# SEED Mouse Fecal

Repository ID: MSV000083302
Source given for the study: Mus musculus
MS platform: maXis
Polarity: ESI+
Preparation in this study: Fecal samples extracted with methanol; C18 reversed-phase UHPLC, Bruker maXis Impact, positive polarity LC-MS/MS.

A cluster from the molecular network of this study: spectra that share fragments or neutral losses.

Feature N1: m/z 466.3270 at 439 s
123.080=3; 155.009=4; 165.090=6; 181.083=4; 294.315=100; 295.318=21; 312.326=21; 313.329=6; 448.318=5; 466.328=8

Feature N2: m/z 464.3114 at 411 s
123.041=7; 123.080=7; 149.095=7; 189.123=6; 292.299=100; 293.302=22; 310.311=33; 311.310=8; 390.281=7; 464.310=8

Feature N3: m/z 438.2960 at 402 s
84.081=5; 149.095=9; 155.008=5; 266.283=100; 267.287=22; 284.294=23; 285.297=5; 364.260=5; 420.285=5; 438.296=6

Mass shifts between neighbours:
N1 = N3 +C2H4 (28.031)
N2 = N3 +C2H2 (26.015)

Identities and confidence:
N3: [M+H]+ of C21H44NO6P. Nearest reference: LPE O-16:1; the fit is partial. Double-bond position and branching are not determined. (ether lysophosphatidylethanolamine)
N1: Likely formula C23H48NO6P ([M+H]+, ion C23H49NO6P+). Likely class: Glycerophospholipids.
N2: Likely formula C23H46NO6P ([M+H]+, ion C23H47NO6P+). Likely class: Glycerophospholipids.
